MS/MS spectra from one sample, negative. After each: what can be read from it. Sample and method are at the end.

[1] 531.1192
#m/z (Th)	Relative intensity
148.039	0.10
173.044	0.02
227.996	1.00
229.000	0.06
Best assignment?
Not annotated. Energy setting: 30.

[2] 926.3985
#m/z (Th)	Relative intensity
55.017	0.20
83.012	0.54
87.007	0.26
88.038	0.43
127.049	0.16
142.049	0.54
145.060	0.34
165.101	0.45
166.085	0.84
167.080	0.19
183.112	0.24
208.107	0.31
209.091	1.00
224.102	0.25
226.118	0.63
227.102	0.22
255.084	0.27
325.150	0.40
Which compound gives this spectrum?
Unknown. Energy setting: 50.

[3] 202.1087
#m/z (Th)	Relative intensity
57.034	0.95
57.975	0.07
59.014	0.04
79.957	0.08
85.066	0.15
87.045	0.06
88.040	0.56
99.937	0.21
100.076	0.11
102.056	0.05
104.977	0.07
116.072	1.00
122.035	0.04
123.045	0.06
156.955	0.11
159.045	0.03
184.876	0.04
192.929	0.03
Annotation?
C9H16NO4-; most likely C9H17NO4 as [M-H]-. No structure assigned. Energy setting: 40.
Candidates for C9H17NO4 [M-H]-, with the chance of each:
  Valiloxybate, CC(C)C(N)C(=O)OCCCC(=O)O, p=0.37
  none of these, p=0.63
Annotated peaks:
  57.034 C3H5O-
  85.066 C5H9O-
  87.045 C4H7O2-
  88.040 C3H6NO2-
  100.076 C5H10NO-
  102.056 C4H8NO2-
  116.072 C5H10NO2- loss of C4H6O2
  123.045 C7H7O2- loss of C2H9NO2

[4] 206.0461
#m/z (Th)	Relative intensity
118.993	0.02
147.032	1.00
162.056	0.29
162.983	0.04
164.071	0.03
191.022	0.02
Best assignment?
C10H8NO4-; most likely C10H9NO4 as [M-H]-. No structure assigned. Energy setting: 25.
Annotated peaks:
  147.032 C8H5NO2-•
  162.056 C9H8NO2- loss of CO2

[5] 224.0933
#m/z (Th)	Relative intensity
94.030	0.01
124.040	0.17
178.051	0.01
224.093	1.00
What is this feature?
C11H14NO4-; most likely C11H15NO4 as [M-H]-. No structure assigned. Energy setting: 10.
Annotated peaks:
  124.040 C6H6NO2-
  178.051 C9H8NO3- loss of C2H6O
  224.093 precursor

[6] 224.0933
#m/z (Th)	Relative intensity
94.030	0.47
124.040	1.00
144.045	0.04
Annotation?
C11H14NO4-; most likely C11H15NO4 as [M-H]-. No structure assigned. Energy setting: 30.
Annotated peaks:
  94.030 C5H4NO-
  124.040 C6H6NO2-

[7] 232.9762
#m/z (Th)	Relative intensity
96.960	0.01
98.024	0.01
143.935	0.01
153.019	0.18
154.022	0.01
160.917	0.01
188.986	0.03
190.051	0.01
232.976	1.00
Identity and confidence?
C7H5O7S-; most likely C7H6O7S as [M-H]-. No structure assigned. Energy setting: 10.
Candidates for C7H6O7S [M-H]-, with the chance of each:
  3,5-Dihydroxybenzoic acid sulfate, O=C(O)c1cc(O)cc(OS(=O)(=O)O)c1, p=0.37
  4-Hydroxy-3-(sulfooxy)benzoic acid, O=C(O)c1ccc(O)c(OS(=O)(=O)O)c1, p=0.05
  O=C(O)c1ccc(OS(=O)(=O)O)c(O)c1, p=0.04
  none of these, p=0.54
Annotated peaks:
  96.960 HO4S-
  153.019 C7H5O4- loss of SO3
  188.986 C6H5O5S- loss of CO2
  232.976 precursor

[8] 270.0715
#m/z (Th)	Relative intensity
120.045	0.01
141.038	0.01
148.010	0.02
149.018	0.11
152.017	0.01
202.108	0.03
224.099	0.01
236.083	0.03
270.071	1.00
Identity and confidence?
C14H12N3OS-; most likely C14H13N3OS as [M-H]-. No structure assigned. Energy setting: 15.
Candidates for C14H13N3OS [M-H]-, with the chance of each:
  Cc1c(CSc2nc3ccccc3[nH]2)[nH]ccc1=O, p=0.22
  none of these, p=0.78
Annotated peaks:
  120.045 C7H6NO-
  148.010 C7H4N2S-•
  149.018 C7H5N2S-
  152.017 C7H6NOS-
  236.083 C14H10N3O- loss of H2S
  270.071 precursor

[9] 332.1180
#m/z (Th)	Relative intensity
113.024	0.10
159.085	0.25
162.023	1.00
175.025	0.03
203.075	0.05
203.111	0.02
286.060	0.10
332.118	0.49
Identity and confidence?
C14H22NO6S-; most likely C14H23NO6S as [M-H]-. No structure assigned. Energy setting: 15.
Candidates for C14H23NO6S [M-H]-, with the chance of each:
  CC(=O)NC(CSC1CC(=O)OC1CCCCCO)C(=O)O, p=0.17
  none of these, p=0.83
Annotated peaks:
  113.024 C5H5O3-
  159.085 C8H15OS-
  162.023 C5H8NO3S-
  203.075 C9H15O3S-
  332.118 precursor

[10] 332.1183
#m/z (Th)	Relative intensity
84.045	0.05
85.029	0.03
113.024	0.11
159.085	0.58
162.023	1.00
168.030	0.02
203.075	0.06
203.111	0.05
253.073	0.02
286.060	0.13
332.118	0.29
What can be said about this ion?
C14H22NO6S-; most likely C14H23NO6S as [M-H]-. No structure assigned. Class: Carboxylic acids and derivatives. Energy setting: 20.
Candidates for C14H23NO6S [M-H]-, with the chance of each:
  CC(=O)NC(CSC1CC(=O)OC1CCCCCO)C(=O)O, p=0.17
  none of these, p=0.83
Annotated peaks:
  84.045 C4H6NO-
  113.024 C5H5O3-
  159.085 C8H15OS-
  162.023 C5H8NO3S-
  203.075 C9H15O3S-
  203.111 C10H19O2S-
  332.118 precursor

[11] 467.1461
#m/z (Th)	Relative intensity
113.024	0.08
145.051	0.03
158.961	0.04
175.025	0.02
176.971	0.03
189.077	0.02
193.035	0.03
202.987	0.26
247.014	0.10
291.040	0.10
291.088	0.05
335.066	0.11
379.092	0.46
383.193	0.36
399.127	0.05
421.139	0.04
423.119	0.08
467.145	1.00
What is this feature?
No confident match or formula. Energy setting: 25.

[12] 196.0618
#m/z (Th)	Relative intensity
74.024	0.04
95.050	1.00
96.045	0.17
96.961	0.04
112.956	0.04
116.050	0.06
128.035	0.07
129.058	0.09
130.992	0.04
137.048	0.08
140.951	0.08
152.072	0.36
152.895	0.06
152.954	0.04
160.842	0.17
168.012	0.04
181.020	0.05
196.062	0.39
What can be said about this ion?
C9H10NO4-; most likely C9H11NO4 as [M-H]-. No structure assigned. Energy setting: 25.
Annotated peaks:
  74.024 C2H4NO2-
  95.050 C6H7O-
  96.045 C5H6NO-
  116.050 C8H6N- loss of CH4O4
  128.035 C5H6NO3- loss of C4H4O
  152.072 C8H10NO2- loss of CO2
  196.062 precursor

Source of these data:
Species named by the depositors: Homo sapiens
Study: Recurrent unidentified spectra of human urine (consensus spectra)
